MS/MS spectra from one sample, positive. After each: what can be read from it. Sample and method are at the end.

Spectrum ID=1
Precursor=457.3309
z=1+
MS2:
95.0851 ... 60% C7H11+
107.0867 ... 62% C8H11+
109.1004 ... 61% C8H13+
119.0852 ... 61% C9H11+
133.1010 ... 76% C10H13+
135.1168 ... 59% C10H15+
145.1017 ... 69% C11H13+
147.1175 ... 100% C11H15+
159.1173 ... 64% C12H15+
161.1329 ... 55% C12H17+
171.1174 ... 63% C13H15+
173.1330 ... 93% C13H17+
175.1483 ... 85% C13H19+
185.1327 ... 52% C14H17+
187.1482 ... 87% C14H19+
189.1637 ... 87% C14H21+
201.1637 ... 63% C15H21+
233.1534 ... 56% C15H21O2+
Interpretation: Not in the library, but it fragments like Betulonic acid (C=C(C)C1CCC2(C(=O)O)CCC3(C)C(CCC4C5(C)CCC(=O)C(C)(C)C5CCC43C)C12) offset by +1.9793 = +O -CH2. 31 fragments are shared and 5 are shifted. Formula C29H44O4, [M+H]+. The link is tentative. Eluted at 164 s.

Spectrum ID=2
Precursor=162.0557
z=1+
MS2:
86.0157 ... 5%
87.8800 ... 4%
89.0387 ... 26% C7H5+
90.0431 ... 5%
92.0560 ... 6%
100.0185 ... 4%
116.0500 ... 100% C8H6N+
117.0548 ... 10%
120.0425 ... 4%
132.0699 ... 4%
133.0490 ... 4%
134.0629 ... 7%
144.0443 ... 31% C9H6NO+
145.0492 ... 9%
146.0709 ... 4%
162.0549 ... 29% precursor
Interpretation: C9H8NO2+; most likely C9H7NO2 as [M+H]+. No structure assigned. Class: Quinolines and derivatives. Eluted at 115 s.

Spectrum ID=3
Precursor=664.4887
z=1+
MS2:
81.0708 ... 11% C6H9+
85.1039 ... 9%
95.0829 ... 9%
123.1164 ... 8% C9H15+
151.1517 ... 8%
164.9302 ... 9%
173.1316 ... 8% C13H17+
187.1038 ... 8%
203.1139 ... 7%
204.0802 ... 7%
225.2268 ... 9%
259.1518 ... 7%
268.2507 ... 10%
299.2533 ... 14%
335.1947 ... 10%
523.4711 ... 100% C33H63O4+
524.4702 ... 38% C32H62NO4+
525.4740 ... 20%
Interpretation: Fragments are those of a phosphatidylethanolamine. Mass fits PE 30:0, C35H70NO8P, as [M+H]+. Sum composition; the individual chains are not resolved. Eluted at 215 s.

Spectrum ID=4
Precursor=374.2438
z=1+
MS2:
107.0870 ... 1%
110.0710 ... 19% C5H8N3+
111.0745 ... 1%
121.1000 ... 3%
133.0997 ... 1%
156.0768 ... 19% C6H10N3O2+
157.0817 ... 2%
159.1175 ... 1%
161.1302 ... 1%
175.1118 ... 1%
175.1499 ... 1%
188.1206 ... 1%
203.1438 ... 22% C14H19O+
204.1444 ... 2%
216.1589 ... 1%
219.1745 ... 100% C15H23O+
220.1785 ... 12%
221.1827 ... 2%
Interpretation: C21H32N3O3+; most likely C21H31N3O3 as [M+H]+. No structure assigned. Class: Carboxylic acids and derivatives. Eluted at 132 s.
Ranked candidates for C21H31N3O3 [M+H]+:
  CC(C)(C)c1cc(CNC(Cc2cnc[nH]2)C(=O)O)cc(C(C)(C)C)c1O (in silico) 0.20
  something else 0.80

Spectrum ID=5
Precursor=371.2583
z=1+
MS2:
105.0706 ... 35% C8H9+
107.0864 ... 24% C8H11+
119.0861 ... 41% C9H11+
131.0850 ... 25% C10H11+
133.1020 ... 28% C10H13+
145.1013 ... 96% C11H13+
147.1166 ... 100% C11H15+
157.1032 ... 31%
159.1178 ... 24% C12H15+
161.1345 ... 31%
197.1361 ... 34%
199.1492 ... 72% C15H19+
200.1549 ... 26%
211.1487 ... 46% C16H19+
213.1635 ... 31% C16H21+
307.2408 ... 29% C23H31+
325.2499 ... 40% C23H33O+
355.2626 ... 46%
Interpretation: Composition C24H35O3+; not identified further. Class: Steroids and steroid derivatives. Eluted at 184 s.

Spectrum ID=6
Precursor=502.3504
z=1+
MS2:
135.1169 ... 37% C10H15+
147.1184 ... 35% C11H15+
149.0964 ... 47% C10H13O+
161.1329 ... 36% C12H17+
171.1194 ... 34%
173.1322 ... 38% C13H17+
175.1474 ... 75% C13H19+
185.1329 ... 64% C14H17+
187.1479 ... 58% C14H19+
199.1481 ... 55% C15H19+
203.1427 ... 35% C14H19O+
205.1594 ... 38% C14H21O+
217.1588 ... 61% C15H21O+
245.1528 ... 34% C16H21O2+
421.3123 ... 48% C29H41O2+
439.3186 ... 100% C29H43O3+
449.3017 ... 34% C30H41O3+
467.3139 ... 88% C30H43O4+
Interpretation: C30H48NO5+; most likely C30H44O5 as [M+NH4]+. No structure assigned. Eluted at 190 s.

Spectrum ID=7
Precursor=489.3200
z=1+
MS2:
119.0849 ... 53% C9H11+
131.0854 ... 50% C10H11+
145.1006 ... 69% C11H13+
147.1158 ... 53% C11H15+
149.1323 ... 55% C11H17+
157.1016 ... 57% C12H13+
159.1175 ... 100% C12H15+
161.1327 ... 75% C12H17+
171.1179 ... 58% C13H15+
173.0982 ... 52%
173.1322 ... 76% C13H17+
175.1487 ... 68% C13H19+
187.1499 ... 69% C14H19+
191.1439 ... 55% C13H19O+
197.1343 ... 49% C15H17+
201.1308 ... 46%
201.1642 ... 51% C15H21+
203.1430 ... 49% C14H19O+
Interpretation: C29H45O6+; most likely C29H44O6 as [M+H]+. No structure assigned. Eluted at 142 s.
Ranked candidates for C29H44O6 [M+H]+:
  CC1(C)CCC2(C(=O)O)CCC3=C(CCC4C3(C)CCC3C4(C)CC(O)C(O)C3(C)C(=O)O)C2C1 0.27
  something else 0.73

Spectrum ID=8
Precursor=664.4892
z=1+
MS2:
95.0851 ... 15% C7H11+
109.1011 ... 16% C8H13+
110.1071 ... 5%
111.1181 ... 8% C8H15+
123.1195 ... 7%
130.0887 ... 8%
151.1559 ... 5%
184.0742 ... 5%
207.2132 ... 5%
225.2219 ... 7% C15H29O+
268.2659 ... 15% C17H34NO+
299.2587 ... 5% C18H35O3+
300.2633 ... 6%
339.2985 ... 6%
523.4709 ... 100% C33H63O4+
524.4728 ... 35%
525.4735 ... 12%
601.5684 ... 5%
Interpretation: Lipid: PE 30:0 (C35H70NO8P, [M+H]+). Sum composition; the individual chains are not resolved. Eluted at 249 s.

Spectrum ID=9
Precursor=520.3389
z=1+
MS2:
86.0959 ... 3%
104.1072 ... 21% C5H14NO+
105.1091 ... 1%
125.0000 ... 7% C2H6O4P+
184.0741 ... 100% C5H15NO4P+
185.0765 ... 6%
186.0788 ... 2%
258.1096 ... 2%
337.2733 ... 2%
338.2738 ... 1%
502.3282 ... 4%
520.3372 ... 10% precursor
Interpretation: [M+H]+ of LPC 18:2, C26H50NO7P (rule-based lipid annotation). Double-bond position and branching are not determined. Eluted at 204 s.

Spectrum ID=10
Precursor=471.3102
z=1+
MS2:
107.0862 ... 45% C8H11+
119.0850 ... 41% C9H11+
121.1009 ... 45% C9H13+
135.1160 ... 58% C10H15+
145.1012 ... 57% C11H13+
147.1170 ... 41% C11H15+
159.1172 ... 73% C12H15+
161.1347 ... 66%
163.1492 ... 42% C12H19+
173.1331 ... 98% C13H17+
175.1490 ... 84% C13H19+
177.1638 ... 39% C13H21+
187.1484 ... 100% C14H19+
189.1642 ... 60% C14H21+
191.1434 ... 54% C13H19O+
199.1477 ... 49% C15H19+
201.1643 ... 42% C15H21+
205.1578 ... 62% C14H21O+
Interpretation: Composition C29H43O5+; not identified further. Eluted at 154 s.

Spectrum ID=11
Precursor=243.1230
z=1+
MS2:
91.0544 ... 51% C7H7+
92.0543 ... 7%
95.0476 ... 7%
95.0845 ... 13% C7H11+
105.0691 ... 19% C8H9+
107.0857 ... 15% C8H11+
117.0694 ... 10% C9H9+
119.0855 ... 100% C9H11+
120.0890 ... 14%
121.0989 ... 9%
125.0591 ... 8% C7H9O2+
133.1005 ... 34% C10H13+
135.0819 ... 8% C9H11O+
137.0954 ... 46% C9H13O+
147.0827 ... 11%
161.0964 ... 14% C11H13O+
165.0898 ... 10% C10H13O2+
179.1046 ... 10%
Interpretation: C12H19O5+; most likely C12H18O5 as [M+H]+. No structure assigned. Eluted at 120 s.

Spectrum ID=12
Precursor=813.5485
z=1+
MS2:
177.1296 ... 4%
195.1386 ... 7% C12H19O2+
245.1537 ... 4% C16H21O2+
325.2485 ... 4%
335.2364 ... 17% C24H31O+
336.2385 ... 7%
343.2635 ... 8% C23H35O2+
353.2471 ... 48% C24H33O2+
354.2505 ... 13%
355.2626 ... 61% C24H35O2+
356.2654 ... 10%
371.2571 ... 35% C24H35O3+
372.2603 ... 10%
373.2721 ... 21% C24H37O3+
374.2777 ... 5%
389.2687 ... 100% C24H37O4+
390.2722 ... 27%
407.2772 ... 9%
Interpretation: Tentative composition C48H77O10+. Class: Steroids and steroid derivatives. Eluted at 160 s.

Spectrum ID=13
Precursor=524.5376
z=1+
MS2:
107.0836 ... 8%
231.1184 ... 8%
241.2754 ... 7%
256.2663 ... 33%
257.2700 ... 6%
268.2338 ... 5%
268.2997 ... 100% C18H38N+
269.3011 ... 22%
282.3285 ... 7%
286.3148 ... 16%
287.3076 ... 8%
327.2065 ... 7%
331.2025 ... 7%
506.5303 ... 15% C34H68NO+
508.5352 ... 5%
522.5316 ... 5%
Interpretation: C34H70NO2+; most likely C34H69NO2 as [M+H]+. No structure assigned. Eluted at 458 s.
Ranked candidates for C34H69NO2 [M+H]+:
  N-[(2S,3R)-3-hydroxyoctadecan-2-yl]hexadecanamide, CCCCCCCCCCCCCCCC(=O)NC(C)C(O)CCCCCCCCCCCCCCC 0.30
  something else 0.70

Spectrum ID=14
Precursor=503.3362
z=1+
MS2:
107.0850 ... 53% C8H11+
121.1013 ... 57% C9H13+
145.1006 ... 65% C11H13+
147.1163 ... 71% C11H15+
159.1167 ... 100% C12H15+
161.1329 ... 63% C12H17+
171.1164 ... 48% C13H15+
173.1334 ... 83% C13H17+
175.1488 ... 58% C13H19+
185.1331 ... 73% C14H17+
187.1499 ... 88% C14H19+
189.1632 ... 47% C14H21+
199.1481 ... 54% C15H19+
203.1432 ... 44% C14H19O+
233.1535 ... 62% C15H21O2+
439.3197 ... 45% C29H43O3+
449.3032 ... 43% C30H41O3+
467.3126 ... 46% C30H43O4+
Interpretation: C30H47O6+; most likely C30H46O6 as [M+H]+. No structure assigned. Eluted at 167 s.

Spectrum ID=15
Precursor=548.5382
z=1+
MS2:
107.0826 ... 25%
201.0731 ... 30%
239.1524 ... 36%
252.2731 ... 32%
264.2682 ... 100% C18H34N+
265.2728 ... 36%
280.3020 ... 18% C19H38N+
282.2738 ... 30%
292.3015 ... 32% C20H38N+
298.3443 ... 36%
519.5667 ... 23%
546.5215 ... 25%
Interpretation: ceramide; Cer 36:1;O2; C36H71NO3; [M+H-H2O]+. Eluted at 453 s.

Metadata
Organism or sample type: Mus musculus
Instrument: impact
Study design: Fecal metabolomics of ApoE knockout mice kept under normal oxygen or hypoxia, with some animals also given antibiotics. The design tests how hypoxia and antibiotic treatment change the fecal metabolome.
Material: feces
Genotype: ApoE knockout
Study: ApoE-Knockout Mice Hypoxia Antibiotics
Keywords: Fecal, Mouse, Hypoxia
